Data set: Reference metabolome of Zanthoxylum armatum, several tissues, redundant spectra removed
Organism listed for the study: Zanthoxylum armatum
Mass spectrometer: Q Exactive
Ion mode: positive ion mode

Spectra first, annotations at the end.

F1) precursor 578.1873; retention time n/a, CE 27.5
121.0288	7	C7H5O2+
128.0709	7	C6H10NO2+
135.0443	14	C8H7O2+
139.0391	10	C7H7O3+
145.0286	9	C9H5O2+
163.0392	85	C9H7O3+
208.0972	9	C11H14NO3+
223.0604	7	C11H11O5+
254.1026	100	C12H16NO5+
578.1871	13	C27H32NO13+ (precursor)
F2) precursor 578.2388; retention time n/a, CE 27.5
79.0550	18	C6H7+
91.0549	10	C7H7+
107.0860	14	C8H11+
135.0442	15	C8H7O2+
149.0235	16	C8H5O3+
161.0600	10	C10H9O2+
246.1856	28	C16H24NO+
287.0550	23	C15H11O6+
315.0500	100	C16H11O7+
560.2284	40	C32H34NO8+
F3) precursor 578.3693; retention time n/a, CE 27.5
67.0551	85	C5H7+
69.0344	42	C4H5O+
79.0551	64	C6H7+
81.0343	68	C5H5O+
81.0707	100	C6H9+
91.0549	57	C7H7+
93.0706	86	C7H9+
95.0862	69	C7H11+
105.0705	54	C8H9+
107.0860	46	C8H11+
F4) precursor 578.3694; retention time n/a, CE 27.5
67.0551	96	C5H7+
79.0550	73	C6H7+
81.0342	52	C5H5O+
81.0706	100	C6H9+
91.0549	60	C7H7+
93.0705	85	C7H9+
95.0862	73	C7H11+
105.0704	48	C8H9+
107.0860	44	C8H11+
121.0651	44	C8H9O+
F5) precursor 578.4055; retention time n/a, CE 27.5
67.0551	38	C5H7+
81.0706	34	C6H9+
93.0705	42	C7H9+
95.0861	43	C7H11+
135.1170	31	C10H15+
163.1119	35	C11H15O+
227.1280	50	C12H19O4+
283.1541	41	C15H23O5+
335.2582	100	C21H35O3+
543.3685	52	C33H51O6+
F6) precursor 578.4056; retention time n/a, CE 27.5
67.0551	41	C5H7+
79.0550	40	C6H7+
93.0705	51	C7H9+
95.0862	52	C7H11+
135.1171	50	C10H15+
163.1120	57	C11H15O+
227.1281	81	C12H19O4+
283.1543	78	C15H23O5+
335.2582	100	C21H35O3+
543.3687	62	C33H51O6+
F7) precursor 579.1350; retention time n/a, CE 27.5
69.0343	6	C4H5O+
81.0342	7	C5H5O+
85.0291	10	C4H5O2+
86.0971	5
109.0288	5	C6H5O2+
127.0393	8	C6H7O3+
285.0395	6	C15H9O6+
316.0579	39	C16H12O7+•
331.0813	100	C17H15O7+
424.2447	5
F8) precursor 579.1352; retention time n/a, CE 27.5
69.0344	4	C4H5O+
81.0343	5	C5H5O+
85.0291	7	C4H5O2+
87.0084	3
109.0290	4	C6H5O2+
127.0393	5	C6H7O3+
159.0291	2
285.0397	5	C15H9O6+
316.0581	24	C16H12O7+•
331.0815	100	C17H15O7+
F9) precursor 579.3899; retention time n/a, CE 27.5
67.0551	100	C5H7+
79.0550	56	C6H7+
81.0707	95	C6H9+
83.0499	51	C5H7O+
93.0705	65	C7H9+
95.0861	76	C7H11+
109.1016	45	C8H13+
137.0598	43	C8H9O2+
261.2216	79	C18H29O+
353.2690	56	C21H37O4+
F10) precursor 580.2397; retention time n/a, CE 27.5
137.0599	56	C8H9O2+
161.0600	95	C10H9O2+
203.0859	24	C16H11+
231.0808	40	C17H11O+
259.0755	33	C18H11O2+
260.0833	25	C18H12O2+•
291.1018	98	C19H15O3+
309.1123	59	C19H17O4+
323.1280	100	C20H19O4+
341.1387	75	C20H21O5+
F11) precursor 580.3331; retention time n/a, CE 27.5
67.0551	58	C5H7+
69.0708	65	C5H9+
79.0550	53	C6H7+
81.0706	60	C6H9+
93.0706	55	C7H9+
97.0654	100	C6H9O+
115.0758	53	C6H11O2+
269.1748	64	C15H25O4+
273.1853	43	C18H25O2+
365.2328	61
F12) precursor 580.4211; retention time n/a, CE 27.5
67.0550	46	C5H7+
79.0549	43	C6H7+
81.0342	41	C5H5O+
81.0706	47	C6H9+
93.0704	41	C7H9+
95.0861	37	C7H11+
211.1329	43	C12H19O3+
285.1699	37	C15H25O5+
335.2584	86	C21H35O3+
545.3832	100	C33H53O6+
F13) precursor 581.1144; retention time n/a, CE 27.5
127.0394	2
151.0392	2
167.0706	2
169.0134	10	C7H5O5+
273.0400	2
290.0425	3
301.0342	3
318.0373	11	C15H10O8+•
333.0607	100	C16H13O8+
581.1142	2	C25H25O16+ (precursor)
F14) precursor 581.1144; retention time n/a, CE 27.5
69.0343	3
85.0291	4
109.0288	2
127.0393	4	C6H7O3+
169.0134	11	C7H5O5+
290.0426	3
301.0346	3
318.0373	13	C15H10O8+•
333.0606	100	C16H13O8+
581.1147	3	C25H25O16+ (precursor)
F15) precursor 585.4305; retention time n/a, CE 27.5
91.0549	55
93.0705	81	C7H9+
95.0860	61	C7H11+
105.0704	76	C8H9+
107.0861	62	C8H11+
119.0859	100	C9H11+
121.1015	90	C9H13+
133.1014	81	C10H13+
145.1013	81	C11H13+
157.1015	54	C12H13+
F16) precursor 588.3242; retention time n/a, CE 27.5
69.0707	6	C5H9+
86.0972	100	C5H12N+
126.0553	7	C6H8NO2+
157.1336	5	C8H17N2O+
197.0923	16	C9H13N2O3+
215.1031	6	C9H15N2O4+
261.1451	8	C11H21N2O5+
300.1921	16	C14H26N3O4+
328.1870	35	C15H26N3O5+
441.2721	4
F17) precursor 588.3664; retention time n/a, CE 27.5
56.0504	1
60.0817	6	C3H10N+
71.0738	3
86.0971	29	C5H12N+
98.9847	3
104.1075	3
125.0002	19	C2H6O4P+
184.0735	100	C5H15NO4P+
570.3521	1
588.3670	5	C30H55NO8P+ (precursor)
F18) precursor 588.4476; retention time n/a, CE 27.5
55.0552	19	C4H7+
69.0708	18	C5H9+
81.0343	53	C5H5O+
83.0863	25	C6H11+
95.0498	12	C6H7O+
97.1018	13	C7H13+
193.1229	15	C12H17O2+
267.1596	100	C15H23O4+
311.2584	58	C19H35O3+
503.3737	47	C31H51O5+
F19) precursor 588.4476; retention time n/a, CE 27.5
55.0552	17	C4H7+
57.0345	11	C3H5O+
69.0708	19	C5H9+
81.0343	55	C5H5O+
83.0863	22	C6H11+
95.0497	15	C6H7O+
193.1226	18	C12H17O2+
267.1594	100	C15H23O4+
311.2584	60	C19H35O3+
503.3737	42	C31H51O5+
F20) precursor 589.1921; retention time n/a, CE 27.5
85.0291	15	C4H5O2+
127.0394	13	C6H7O3+
137.0599	100	C8H9O2+
161.0599	16	C10H9O2+
175.0756	30	C11H11O2+
219.0807	12	C16H11O+
251.1068	15	C17H15O2+
291.1019	12	C19H15O3+
311.1279	37	C19H19O4+
323.1279	23	C20H19O4+

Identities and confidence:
F1 (578.1873): The ion is C27H32NO13+.
F2 (578.2388): Tentative composition C32H36NO9+.
F3 (578.3693): Ion C32H52NO8+, likely [M+NH4]+ of C32H48O8; structure open.
F4 (578.3694): Ion C32H52NO8+, likely [M+NH4]+ of C32H48O8; structure open.
F5 (578.4055): Ion C33H56NO7+, likely [M+NH4]+ of C33H52O7; structure open.
F6 (578.4056): Ion C33H56NO7+, likely [M+NH4]+ of C33H52O7; structure open.
F7 (579.1350): Ion C26H27O15+, likely [M+H]+ of C26H26O15; structure open.
Ranked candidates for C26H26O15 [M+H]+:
- 12% COc1cc(O)c2c(=O)c(OC3OC(COC(=O)CC(=O)O)C(O)C(O)C3O)c(-c3ccc(O)c(OC)c3)oc2c1 (in silico)
- 88% something else
F8 (579.1352): Ion C26H27O15+, likely [M+H]+ of C26H26O15; structure open.
Ranked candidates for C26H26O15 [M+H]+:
- 12% COc1cc(O)c2c(=O)c(OC3OC(COC(=O)CC(=O)O)C(O)C(O)C3O)c(-c3ccc(O)c(OC)c3)oc2c1 (in silico)
- 88% something else
F9 (579.3899): The ion is C33H55O8+.
F10 (580.2397): Ion C28H38NO12+, likely [M+NH4]+ of C28H34O12; structure open.
F11 (580.3331): Ion C27H50NO12+, likely [M+NH4]+ of C27H46O12; structure open.
F12 (580.4211): Ion C33H58NO7+, likely [M+NH4]+ of C33H54O7; structure open.
F13 (581.1144): Ion C25H25O16+, likely [M+H]+ of C25H24O16; structure open.
F14 (581.1144): Ion C25H25O16+, likely [M+H]+ of C25H24O16; structure open. Likely class: Flavonoids.
F15 (585.4305): C40H56O3, [M+H]+: Antheraxanthin or an isomer (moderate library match). CC(C=CC1=C(C)CC(O)CC1(C)C)=CC=CC(C)=CC=CC=C(C)C=CC=C(C)C=CC12OC1(C)CC(O)CC2(C)C
F16 (588.3242): Ion C26H46N5O10+, likely [M+H]+ of C26H45N5O10; structure open.
Ranked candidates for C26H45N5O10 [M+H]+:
- 15% CCC(C)C(NC(=O)C(C)NC(=O)C(NC(C)=O)C(C)O)C(=O)NC(C(=O)NC(CCC(=O)O)C(=O)O)C(C)CC (in silico)
- 85% something else
F17 (588.3664): Lipid PC 22:3 (C30H54NO8P, [M+H]+); chains and positions are not fixed.
F18 (588.4476): Ion C32H62NO8+, likely [M+NH4]+ of C32H58O8; structure open.
F19 (588.4476): Ion C32H62NO8+, likely [M+NH4]+ of C32H58O8; structure open.
F20 (589.1921): The ion is C29H33O13+.
